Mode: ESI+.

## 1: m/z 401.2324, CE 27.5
401.232:100[precursor] 327.159:46[C20H23O4+ (loss of C4H10O)] 213.091:43[C14H13O2+ (loss of C10H20O3)] 383.222:43[C24H31O4+ (loss of H2O)] 205.050:39[C11H9O4+ (loss of C13H24O)] 233.117:36[C14H17O3+ (loss of C10H16O2)] 355.227:34[C23H31O3+ (loss of CH2O2)] 261.112:34[C15H17O4+ (loss of C9H16O)] 215.107:34[C14H15O2+ (loss of C10H18O3)] 345.169:28[C20H25O5+ (loss of C4H8)]
Result: The ion is C24H33O5+.

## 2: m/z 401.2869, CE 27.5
401.287:100[precursor] 86.097:72[C5H12N+] 175.119:39[C6H15N4O2+] 70.066:16[C4H8N+] 156.113:12[C7H14N3O+] 158.093:11[C6H12N3O2+] 199.180:11[C11H23N2O+] 116.071:10[C5H10NO2+] 60.056:9 271.176:7[C12H23N4O3+ (loss of C6H14N2O)]
Result: isoleucylleucylarginine, CCC(C)C(N)C(=O)NC(CC(C)C)C(=O)NC(CCCN=C(N)N)C(=O)O or a close isomer (C18H36N6O4, [M+H]+). Likely class: Polypeptides.
Candidates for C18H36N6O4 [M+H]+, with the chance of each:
  0.30 leucylleucylarginine, CC(C)CC(N)C(=O)NC(CC(C)C)C(=O)NC(CCCN=C(N)N)C(=O)O
  0.04 isoleucylleucylarginine, CCC(C)C(N)C(=O)NC(CC(C)C)C(=O)NC(CCCN=C(N)N)C(=O)O
  0.03 leucylisoleucylarginine, CCC(C)C(NC(=O)C(N)CC(C)C)C(=O)NC(CCCN=C(N)N)C(=O)O
  0.63 other

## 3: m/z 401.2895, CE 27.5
81.034:100[C5H5O+] 57.071:97[C4H9+] 85.029:95[C4H5O2+] 71.086:80[C5H11+] 95.086:75[C7H11+] 239.237:68[C16H31O+ (loss of C6H10O5)] 81.071:56[C6H9+] 69.034:55[C4H5O+] 85.102:52[C6H13+] 97.029:50[C5H5O2+]
Result: The ion is C22H41O6+.

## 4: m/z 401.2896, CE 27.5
165.091:100[C10H13O2+] 57.071:97[C4H9+] 71.086:75[C5H11+] 95.086:73[C7H11+] 239.238:65[C16H31O+ (loss of C6H10O5)] 81.034:60[C5H5O+] 81.070:58[C6H9+] 109.102:54[C8H13+] 69.034:54[C4H5O+] 85.029:50[C4H5O2+]
Result: The ion is C22H41O6+.

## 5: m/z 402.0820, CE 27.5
402.081:100[precursor] 284.092:36[C16H14NO4+ (loss of C3H2O5)] 340.082:33[C18H14NO6+ (loss of CH2O3)] 298.071:27[C16H12NO5+ (loss of C3H4O4)] 224.070:25[C14H10NO2+ (loss of C5H6O7)] 312.087:20[C17H14NO5+ (loss of C2H2O4)] 384.070:16[C19H14NO8+ (loss of H2O)] 356.076:15[C18H14NO7+ (loss of CH2O2)] 225.077:12 270.076:11[C15H12NO4+ (loss of C4H4O5)]
Result: Ion formula probably C19H16NO9+.

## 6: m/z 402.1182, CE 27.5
268.097:100[C16H14NO3+ (loss of C4H6O5)] 222.092:6[C15H12NO+ (loss of C5H8O7)] 402.114:6[precursor] 240.102:4[C15H14NO2+ (loss of C5H6O6)] 250.086:4 251.094:3 146.060:2 267.089:2 137.060:1
Result: Ion formula probably C20H20NO8+.

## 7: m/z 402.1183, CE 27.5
328.118:100[C18H18NO5+ (loss of C2H2O3)] 282.113:68[C17H16NO3+ (loss of C3H4O5)] 313.095:43[C17H15NO5+•] 370.091:26[C19H16NO7+ (loss of CH4O)] 326.101:19[C18H16NO5+ (loss of C2H4O3)] 402.116:18[precursor] 352.081:17[C19H14NO6+ (loss of CH6O2)] 267.089:13[C16H13NO3+•] 324.086:13[C18H14NO5+ (loss of C2H6O3)] 213.079:11[C13H11NO2+•]
Result: Ion formula probably C20H20NO8+.

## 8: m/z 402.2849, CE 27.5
81.071:100[C6H9+] 93.070:68[C7H9+] 269.174:63[C15H25O4+ (loss of C6H15NO2)] 67.055:56[C5H7+] 349.237:47[C21H33O4+ (loss of 2 H2O + NH3)] 107.086:42[C8H11+] 69.071:40[C5H9+] 275.201:40[C18H27O2+ (loss of C3H13NO4)] 91.055:39[C7H7+] 105.071:39[C8H9+]
Result: Likely formula C21H36O6 ([M+NH4]+, ion C21H40NO6+).

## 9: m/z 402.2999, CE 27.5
116.071:100[C5H10NO2+] 402.300:57[precursor] 119.086:28[C9H11+] 287.237:28[C20H31O+ (loss of C5H9NO2)] 91.055:26[C7H7+] 105.070:21[C8H9+] 93.071:17[C7H9+] 79.055:17[C6H7+] 95.086:16[C7H11+] 67.055:16[C5H7+]
Result: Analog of FA 18:4 amide of valine; mass difference +26.0157, +C2H2. 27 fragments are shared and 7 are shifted. Likely C25H39NO3, observed as [M+H]+. Probably C2H2 more (two carbons and a double bond); the site is not known. The link is tentative.

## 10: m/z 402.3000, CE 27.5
116.071:100[C5H10NO2+] 402.300:49[precursor] 100.076:16 118.086:13[C5H12NO2+] 287.236:13[C20H31O+ (loss of C5H9NO2)] 105.070:13[C8H9+] 98.061:12[C5H8NO+] 93.071:12[C7H9+] 119.086:11[C9H11+] 133.101:11[C10H13+]
Result: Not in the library, but it fragments like FA 20:4 amide of ornithine offset by -17.0265 = -H3N. 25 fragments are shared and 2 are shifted. That gives C25H40NO3+. Treat the relationship as a lead only.

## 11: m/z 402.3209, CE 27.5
402.321:100[precursor] 100.076:62[C5H10NO+] 146.081:31[C6H12NO3+] 102.092:24[C5H12NO+] 58.066:21[C3H8N+] 72.082:19[C4H10N+] 118.086:8[C5H12NO2+] 384.311:8[C22H42NO4+ (loss of H2O)] 116.071:8[C5H10NO2+] 104.071:7[C4H10NO2+]
Result: The ion is C22H44NO5+.

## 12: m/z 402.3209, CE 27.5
402.322:100[precursor] 100.076:67[C5H10NO+] 146.081:32[C6H12NO3+] 102.092:22[C5H12NO+] 58.066:21[C3H8N+] 72.082:18[C4H10N+] 70.066:8[C4H8N+] 384.310:8[C22H42NO4+ (loss of H2O)] 118.086:7[C5H12NO2+] 95.086:7[C7H11+]
Result: The ion is C22H44NO5+.

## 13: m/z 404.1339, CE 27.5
404.133:100[precursor] 284.092:62[C16H14NO4+ (loss of C4H8O4)] 299.114:38[C17H17NO4+•] 327.110:38[C18H17NO5+•] 312.086:21[C17H14NO5+ (loss of C3H8O3)] 330.096:13[C17H16NO6+ (loss of C3H6O2)] 268.096:7[C16H14NO3+ (loss of C4H8O5)] 267.088:7[C16H13NO3+•] 342.135:6[C19H20NO5+ (loss of CH2O3)] 286.107:6[C16H16NO4+ (loss of C4H6O4)]
Result: Ion formula probably C20H22NO8+.
Candidates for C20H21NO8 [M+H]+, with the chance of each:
  0.12 COC(=O)C1=C(C(=O)OC)N(c2cc(OC)c(OC)cc2C(=O)OC)C=CC=C1
  0.04 COC(=O)C1=C(C(=O)OC)N(c2cc(C(=O)OC)cc(OC)c2OC)C=CC=C1
  0.84 other

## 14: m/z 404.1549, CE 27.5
207.065:100[C11H11O4+ (loss of C6H15NO6)] 175.039:52[C10H7O3+] 225.076:45[C11H13O5+ (loss of C6H13NO5)] 147.044:12[C9H7O2+] 119.049:9[C8H7O+] 192.041:7 85.029:6[C4H5O2+] 180.087:3 285.075:3 91.055:3
Result: Likely formula C17H22O10 ([M+NH4]+, ion C17H26NO10+). Likely class: Organooxygen compounds.
Candidates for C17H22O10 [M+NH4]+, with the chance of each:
  0.44 Sinapic acid O-glucoside, COc1cc(C=CC(=O)O)cc(OC)c1OC1OC(CO)C(O)C(O)C1O
  0.40 Sinapoylhexoside, COc1cc(C=CC(=O)OC2OC(CO)C(O)C(O)C2O)cc(OC)c1O
  0.16 other

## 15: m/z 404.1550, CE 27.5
207.065:100[C11H11O4+ (loss of C6H15NO6)] 58.066:71 225.076:53[C11H13O5+ (loss of C6H13NO5)] 175.039:45[C10H7O3+] 284.128:39 372.107:27 328.118:18 85.029:17[C4H5O2+] 354.098:16 252.103:14[C16H14NO2+ (loss of CH12O8)]
Result: The ion is C17H26NO10+.

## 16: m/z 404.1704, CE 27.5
112.076:100[C6H10NO+] 404.170:71[precursor] 70.066:57[C4H8N+] 285.075:51[C16H13O5+ (loss of C5H13NO2)] 267.065:42 75.045:38[C3H7O2+] 239.070:31[C15H11O3+ (loss of C6H15NO4)] 140.071:26[C7H10NO2+] 284.068:25[C16H12O5+•] 330.134:21[C18H20NO5+ (loss of C3H6O2)]
Result: The ion is C21H26NO7+.

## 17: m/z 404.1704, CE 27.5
112.076:100[C6H10NO+] 404.170:71[precursor] 70.066:57[C4H8N+] 285.075:51[C16H13O5+ (loss of C5H13NO2)] 267.065:42 75.045:38[C3H7O2+] 239.070:31[C15H11O3+ (loss of C6H15NO4)] 140.071:26[C7H10NO2+] 284.068:25[C16H12O5+•] 330.134:21[C18H20NO5+ (loss of C3H6O2)]
Result: The ion is C21H26NO7+.

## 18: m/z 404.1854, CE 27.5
404.185:100[precursor] 388.155:17[C24H22NO4+ (loss of CH4)] 360.122:17[C22H18NO4+ (loss of C3H8)] 389.162:17[C24H23NO4+•] 374.139:15[C23H20NO4+ (loss of C2H6)] 360.160:13[C23H22NO3+ (loss of C2H4O)] 346.107:12[C21H16NO4+ (loss of C4H10)] 372.159:4[C24H22NO3+ (loss of CH4O)] 334.108:4[C20H16NO4+ (loss of C5H10)] 330.113:4[C21H16NO3+ (loss of C4H10O)]
Result: The ion is C25H26NO4+.

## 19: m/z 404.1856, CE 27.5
336.123:100[C20H18NO4+ (loss of C5H8)] 321.099:28[C19H15NO4+•] 404.188:15[precursor] 320.092:12[C19H14NO4+ (loss of C6H12)] 292.097:10[C18H14NO3+ (loss of C7H12O)] 359.128:5[C23H19O4+ (loss of C2H7N)] 306.075:4 304.097:2 363.125:2 386.236:1
Result: Ion formula probably C25H26NO4+.

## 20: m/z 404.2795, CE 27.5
404.279:100[precursor] 115.076:63[C6H11O2+] 60.045:25[C2H6NO+] 386.324:22 150.055:21[C8H8NO2+] 69.071:20[C5H9+] 81.071:12[C6H9+] 95.086:12[C7H11+] 386.268:11[C24H36NO3+ (loss of H2O)] 67.055:11[C5H7+]
Result: The ion is C24H38NO4+.

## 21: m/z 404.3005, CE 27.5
109.102:100[C8H13+] 229.144:92[C12H21O4+ (loss of C9H21NO2)] 67.055:60[C5H7+] 374.137:42 388.153:32 351.254:32[C21H35O4+ (loss of 2 H2O + NH3)] 389.163:30 360.122:29 173.117:29[C9H17O3+] 81.071:26[C6H9+]
Result: Likely formula C21H38O6 ([M+NH4]+, ion C21H42NO6+).

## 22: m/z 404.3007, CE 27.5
229.143:100[C12H21O4+ (loss of C9H21NO2)] 109.102:75[C8H13+] 67.055:68[C5H7+] 351.253:61[C21H35O4+ (loss of 2 H2O + NH3)] 81.071:42[C6H9+] 93.071:30[C7H9+] 95.086:29[C7H11+] 269.175:29 173.117:27[C9H17O3+] 83.086:25[C6H11+]
Result: Likely formula C21H38O6 ([M+NH4]+, ion C21H42NO6+).

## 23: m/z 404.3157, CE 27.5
120.081:100[C8H10N+] 166.086:54[C9H12NO2+] 404.313:5[precursor] 95.086:3[C7H11+] 71.086:3[C5H11+] 131.049:2[C9H7O+] 57.071:2[C4H9+] 103.055:1[C8H7+] 81.071:1[C6H9+] 121.065:1
Result: [M+H]+ of Phe-C16:0 (C25H41NO3); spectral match. CCCCCCCCCCCCCCCC(=O)NC(Cc1ccccc1)C(=O)O The isomer FA 16:0 amide of phenylalanine fits about as well.

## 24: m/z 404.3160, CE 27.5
120.081:100[C8H10N+] 166.086:44[C9H12NO2+] 404.316:4[precursor] 131.049:3[C9H7O+] 57.071:3[C4H9+] 71.086:2[C5H11+] 103.055:2[C8H7+] 149.060:2[C9H9O2+] 67.055:1 83.086:1[C6H11+]
Result: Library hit: Phe-C16:0; C25H41NO3; [M+H]+; CCCCCCCCCCCCCCCC(=O)NC(Cc1ccccc1)C(=O)O. The spectrum does not separate it from FA 16:0 amide of phenylalanine.

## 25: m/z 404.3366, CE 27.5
404.337:100[precursor] 100.076:55[C5H10NO+] 146.081:32[C6H12NO3+] 102.092:19[C5H12NO+] 58.066:17[C3H8N+] 72.082:14[C4H10N+] 118.086:7[C5H12NO2+] 70.066:6[C4H8N+] 60.045:6[C2H6NO+] 358.331:5[C21H44NO3+ (loss of CH2O2)]
Result: Likely formula C22H45NO5 ([M+H]+, ion C22H46NO5+).
Candidates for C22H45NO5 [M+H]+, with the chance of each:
  0.16 2-(1,3,4-trihydroxyoctadecan-2-ylamino)butanoic acid, CCCCCCCCCCCCCCC(O)C(O)C(CO)NC(CC)C(=O)O
  0.84 other

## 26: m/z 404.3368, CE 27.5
404.337:100[precursor] 100.076:64[C5H10NO+] 146.081:35[C6H12NO3+] 102.092:23[C5H12NO+] 58.066:19[C3H8N+] 72.082:13[C4H10N+] 70.066:8[C4H8N+] 118.086:7[C5H12NO2+] 386.326:7[C22H44NO4+ (loss of H2O)] 116.071:7[C5H10NO2+]
Result: Likely formula C22H45NO5 ([M+H]+, ion C22H46NO5+).
Candidates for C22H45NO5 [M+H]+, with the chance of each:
  0.16 2-(1,3,4-trihydroxyoctadecan-2-ylamino)butanoic acid, CCCCCCCCCCCCCCC(O)C(O)C(CO)NC(CC)C(=O)O
  0.84 other

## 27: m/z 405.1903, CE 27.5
167.070:100[C9H11O3+] 193.086:16[C11H13O3+] 163.075:11[C10H11O2+] 161.060:8[C10H9O2+] 355.154:8[C21H23O5+ (loss of CH6O2)] 131.049:7[C9H7O+] 107.050:7[C7H7O+] 133.065:6[C9H9O+] 387.180:5[C22H27O6+ (loss of H2O)] 181.086:4[C10H13O3+]
Result: The ion is C22H29O7+.

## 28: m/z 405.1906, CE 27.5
167.070:100[C9H11O3+] 193.086:15[C11H13O3+] 163.076:13[C10H11O2+] 161.060:13[C10H9O2+] 137.060:11[C8H9O2+] 355.153:9[C21H23O5+ (loss of CH6O2)] 131.049:8[C9H7O+] 107.050:8[C7H7O+] 133.065:7[C9H9O+] 179.071:7[C10H11O3+]
Result: The ion is C22H29O7+.

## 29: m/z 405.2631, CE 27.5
405.262:100[precursor] 387.252:41[C24H35O4+ (loss of H2O)] 369.241:27[C24H33O3+ (loss of 2 H2O)] 81.071:26[C6H9+] 105.070:24[C8H9+] 145.101:22[C11H13+] 93.070:22[C7H9+] 67.055:20[C5H7+] 133.101:19[C10H13+] 131.086:18[C10H11+]
Result: The ion is C24H37O5+.

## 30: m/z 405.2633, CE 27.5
405.263:100[precursor] 387.254:33[C24H35O4+ (loss of H2O)] 81.071:31[C6H9+] 95.086:26[C7H11+] 105.070:25[C8H9+] 369.241:24[C24H33O3+ (loss of 2 H2O)] 145.101:24[C11H13+] 67.055:23[C5H7+] 93.070:22[C7H9+] 119.086:18[C9H11+]
Result: The ion is C24H37O5+.

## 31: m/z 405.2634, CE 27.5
405.262:100[precursor] 81.071:46[C6H9+] 387.253:45[C24H35O4+ (loss of H2O)] 93.070:40[C7H9+] 105.070:36[C8H9+] 131.086:34[C10H11+] 369.242:33[C24H33O3+ (loss of 2 H2O)] 133.101:32[C10H13+] 119.086:31[C9H11+] 121.101:31[C9H13+]
Result: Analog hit: Bufalin | CC12CCC(O)CC1CCC1C2CCC2(C)C(c3ccc(=O)oc3)CCC12O | [M+H]+ | delta +18.0106 | +H2O. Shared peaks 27, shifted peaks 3. Ion formula C24H37O5+. Reads as water added: a hydrated form, or a less dehydrated ion of the same compound. The scaffold is a hypothesis.

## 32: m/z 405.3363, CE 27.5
69.071:100[C5H9+] 277.216:39[C18H29O2+ (loss of C8H16O)] 405.337:38[precursor] 127.112:23[C8H15O+] 83.086:18[C6H11+] 93.070:16[C7H9+] 107.086:15[C8H11+] 135.117:15[C10H15+] 111.117:14[C8H15+] 121.102:13[C9H13+]
Result: The ion is C26H45O3+.

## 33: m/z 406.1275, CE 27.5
131.016:100[C5H7O2S+] 277.085:59[C10H17N2O5S+ (loss of C5H7NO3)] 174.058:37[C7H12NO2S+] 406.128:36[precursor] 156.048:29[C7H10NOS+] 260.059:20[C10H14NO5S+ (loss of C5H10N2O3)] 185.026:20[C8H9O3S+] 99.045:18[C5H7O2+] 331.095:15[C13H19N2O6S+ (loss of C2H5NO2)] 84.045:12[C4H6NO+]
Result: Likely formula C15H23N3O8S ([M+H]+, ion C15H24N3O8S+). Likely class: Carboxylic acids and derivatives.

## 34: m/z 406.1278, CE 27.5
131.016:100[C5H7O2S+] 277.085:58[C10H17N2O5S+ (loss of C5H7NO3)] 174.058:47[C7H12NO2S+] 156.048:31[C7H10NOS+] 406.124:30[precursor] 99.045:22[C5H7O2+] 260.058:21[C10H14NO5S+ (loss of C5H10N2O3)] 185.027:17[C8H9O3S+] 76.022:15[C2H6NS+] 84.045:13[C4H6NO+]
Result: Likely formula C15H23N3O8S ([M+H]+, ion C15H24N3O8S+). Likely class: Carboxylic acids and derivatives.

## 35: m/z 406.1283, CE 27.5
406.129:100[precursor] 346.107:36[C21H16NO4+ (loss of C2H4O2)] 332.091:22[C20H14NO4+ (loss of C3H6O2)] 362.139:13[C22H20NO4+ (loss of CO2)] 347.115:11[C21H17NO4+•] 360.122:10[C22H18NO4+ (loss of CH2O2)] 328.097:6[C21H14NO3+ (loss of C2H6O3)] 344.092:5[C21H14NO4+ (loss of C2H6O2)] 329.105:5[C21H15NO3+•] 330.076:5[C20H12NO4+ (loss of C3H8O2)]
Result: Likely formula C23H19NO6 ([M+H]+, ion C23H20NO6+).

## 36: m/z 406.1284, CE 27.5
334.107:100[C20H16NO4+ (loss of C3H4O2)] 406.129:83[precursor] 319.084:51[C19H13NO4+•] 318.076:12[C19H12NO4+ (loss of C4H8O2)] 304.061:8[C18H10NO4+ (loss of C5H10O2)] 290.082:8[C18H12NO3+ (loss of C5H8O3)] 346.108:5[C21H16NO4+ (loss of C2H4O2)] 302.081:3 360.123:3 344.092:2
Result: Ion formula probably C23H20NO6+.

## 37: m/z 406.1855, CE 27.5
167.070:100[C9H11O3+] 308.091:81[C18H14NO4+ (loss of C3H14O3)] 137.060:58[C8H9O2+] 222.113:41[C12H16NO3+ (loss of C9H12O4)] 388.175:38[C21H26NO6+ (loss of H2O)] 227.092:35[C11H15O5+ (loss of C10H13NO2)] 136.076:28[C8H10NO+] 406.186:27[precursor] 85.029:20[C4H5O2+] 358.164:19[C20H24NO5+ (loss of CH4O2)]
Result: The ion is C21H28NO7+.

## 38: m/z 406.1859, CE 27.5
137.060:100[C8H9O2+] 222.112:69[C12H16NO3+ (loss of C9H12O4)] 388.175:69[C21H26NO6+ (loss of H2O)] 406.185:68[precursor] 136.076:48[C8H10NO+] 338.102:43 87.045:32[C4H7O2+] 358.165:31[C20H24NO5+ (loss of CH4O2)] 271.120:25[C16H17NO3+•] 346.083:24
Result: Likely formula C21H27NO7 ([M+H]+, ion C21H28NO7+).

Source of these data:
Study organism: Coptis chinensis
Instrument: Q Exactive
Dataset: Reference metabolome of Coptis chinensis, several tissues, redundant spectra removed
